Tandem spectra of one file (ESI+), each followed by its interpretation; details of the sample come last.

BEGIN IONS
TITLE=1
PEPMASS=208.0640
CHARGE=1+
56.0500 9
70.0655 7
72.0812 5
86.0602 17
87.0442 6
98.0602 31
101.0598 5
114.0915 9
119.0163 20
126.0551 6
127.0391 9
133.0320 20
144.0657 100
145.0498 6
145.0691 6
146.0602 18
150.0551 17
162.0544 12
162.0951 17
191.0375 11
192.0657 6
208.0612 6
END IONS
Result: Ion C7H14NO4S+, likely [M+H]+ of C7H13NO4S; structure open. RT 0.3 min.
Fragment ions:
- 191.0375 C7H11O4S+ loss of NH3
- 145.0498 C6H9O4+ loss of CH5NS
- 144.0657 C6H10NO3+ loss of CH4OS
- 133.0320 C5H9O2S+ loss of C2H5NO2
- 127.0391 C6H7O3+ loss of CH7NOS
- 126.0551 C6H8NO2+ loss of CH6O2S
- 119.0163 C4H7O2S+ loss of C3H7NO2
- 114.0915 C6H12NO+ loss of CH2O3S
- 101.0598 C5H9O2+
- 98.0602 C5H8NO+
- 87.0442 C4H7O2+
- 86.0602 C4H8NO+
- 72.0812 C4H10N+
- 70.0655 C4H8N+
- 56.0500 C3H6N+

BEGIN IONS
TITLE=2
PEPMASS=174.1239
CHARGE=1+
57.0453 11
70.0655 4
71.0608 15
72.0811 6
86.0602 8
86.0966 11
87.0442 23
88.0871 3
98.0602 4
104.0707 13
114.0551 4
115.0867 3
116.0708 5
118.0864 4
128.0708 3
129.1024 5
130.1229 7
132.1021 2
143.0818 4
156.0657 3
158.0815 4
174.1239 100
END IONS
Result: Ion C7H16N3O2+, likely [M+H]+ of C7H15N3O2; structure open. RT 0.3 min.
Ranked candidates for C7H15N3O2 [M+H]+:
- CN=C(NC)NCCCC(=O)O (in silico) 0.22
- none of these 0.78
Fragment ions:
- 174.1239 C7H16N3O2+ precursor
- 143.0818 C6H11N2O2+ loss of CH5N
- 132.1021 C6H14NO2+ loss of CH2N2
- 129.1024 C6H13N2O+ loss of CH3NO
- 128.0708 C6H10NO2+ loss of CH6N2
- 118.0864 C5H12NO2+ loss of C2H4N2
- 116.0708 C5H10NO2+ loss of C2H6N2
- 115.0867 C5H11N2O+ loss of C2H5NO
- 114.0551 C5H8NO2+ loss of C2H8N2
- 104.0707 C4H10NO2+ loss of C3H6N2
- 98.0602 C5H8NO+ loss of C2H8N2O
- 88.0871 C3H10N3+ loss of C4H6O2
- 87.0442 C4H7O2+ loss of C3H9N3
- 86.0966 C5H12N+ loss of C2H4N2O2
- 86.0602 C4H8NO+ loss of C3H8N2O
- 72.0811 C4H10N+
- 71.0608 C3H7N2+
- 70.0655 C4H8N+
- 57.0453 C2H5N2+

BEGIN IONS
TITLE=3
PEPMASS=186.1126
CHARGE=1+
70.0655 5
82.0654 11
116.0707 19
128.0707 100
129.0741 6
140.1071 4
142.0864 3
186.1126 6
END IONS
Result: Level 3: related to the [M+H]+ ion of a known compound, CCC(C)C(NC(C)CC(C)=O)C(=O)O, with -C2H6 (-30.0470 Da). (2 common, 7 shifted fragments) So [M+H]+ of C9H15NO3. The scaffold is a hypothesis. RT 0.3 min.
Fragment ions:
- 186.1126 C9H16NO3+ precursor
- 142.0864 C7H12NO2+ loss of C2H4O
- 140.1071 C8H14NO+ loss of CH2O2
- 128.0707 C6H10NO2+ loss of C3H6O
- 116.0707 C5H10NO2+ loss of C4H6O
- 82.0654 C5H8N+
- 70.0655 C4H8N+

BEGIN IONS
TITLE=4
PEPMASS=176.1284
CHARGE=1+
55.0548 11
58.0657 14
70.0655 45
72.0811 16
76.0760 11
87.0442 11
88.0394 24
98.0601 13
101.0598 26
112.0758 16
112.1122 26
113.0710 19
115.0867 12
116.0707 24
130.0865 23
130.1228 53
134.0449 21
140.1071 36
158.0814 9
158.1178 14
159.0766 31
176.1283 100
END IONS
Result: Ion C8H18NO3+, likely [M+H]+ of C8H17NO3; structure open. RT 0.3 min.
Ranked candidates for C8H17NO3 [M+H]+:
- 5-(2-hydroxypropylamino)pentanoic acid, CC(O)CNCCCCC(=O)O 0.24
- 5-(3-hydroxypropylamino)pentanoic acid, O=C(O)CCCCNCCCO 0.04
- none of these 0.72
Fragment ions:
- 176.1283 C8H18NO3+ precursor
- 158.1178 C8H16NO2+ loss of H2O
- 140.1071 C8H14NO+ loss of 2 H2O
- 130.1228 C7H16NO+ loss of CH2O2
- 130.0865 C6H12NO2+ loss of C2H6O
- 116.0707 C5H10NO2+ loss of C3H8O
- 112.1122 C7H14N+ loss of CH2O2 + H2O
- 112.0758 C6H10NO+ loss of C2H8O2
- 101.0598 C5H9O2+ loss of C3H9NO
- 98.0601 C5H8NO+ loss of C3H10O2
- 88.0394 C3H6NO2+ loss of C5H12O
- 87.0442 C4H7O2+ loss of C4H11NO
- 76.0760 C3H10NO+
- 72.0811 C4H10N+
- 70.0655 C4H8N+
- 58.0657 C3H8N+
- 55.0548 C4H7+

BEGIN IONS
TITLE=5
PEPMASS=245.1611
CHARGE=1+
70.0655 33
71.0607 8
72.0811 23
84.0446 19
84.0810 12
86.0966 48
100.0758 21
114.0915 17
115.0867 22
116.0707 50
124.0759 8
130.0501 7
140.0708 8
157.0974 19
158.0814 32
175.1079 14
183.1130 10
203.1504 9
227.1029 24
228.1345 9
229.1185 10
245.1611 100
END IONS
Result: Ion C10H21N4O3+, likely [M+H]+ of C10H20N4O3; structure open. RT 0.3 min.
Ranked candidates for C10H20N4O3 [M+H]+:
- CC(=O)NC(CCCNC(=N)N(C)C)C(=O)O (in silico) 0.10
- CN=C(NC)NCCCC(NC(C)=O)C(=O)O (in silico) 0.04
- none of these 0.86
Fragment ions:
- 245.1611 C10H21N4O3+ precursor
- 228.1345 C10H18N3O3+ loss of NH3
- 203.1504 C8H19N4O2+ loss of C2H2O
- 183.1130 C9H15N2O2+ loss of CH6N2O
- 175.1079 C7H15N2O3+ loss of C3H6N2
- 158.0814 C7H12NO3+ loss of C3H9N3
- 157.0974 C7H13N2O2+ loss of C3H8N2O
- 140.0708 C7H10NO2+
- 130.0501 C5H8NO3+
- 124.0759 C7H10NO+
- 116.0707 C5H10NO2+
- 115.0867 C5H11N2O+
- 114.0915 C6H12NO+
- 100.0758 C5H10NO+
- 86.0966 C5H12N+
- 84.0810 C5H10N+
- 84.0446 C4H6NO+
- 72.0811 C4H10N+
- 71.0607 C3H7N2+
- 70.0655 C4H8N+

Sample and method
Sample origin: Mus musculus
MS platform: Q Exactive
Sample: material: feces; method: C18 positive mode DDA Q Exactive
Data set: Maternal Infant Mouse Antibiotics
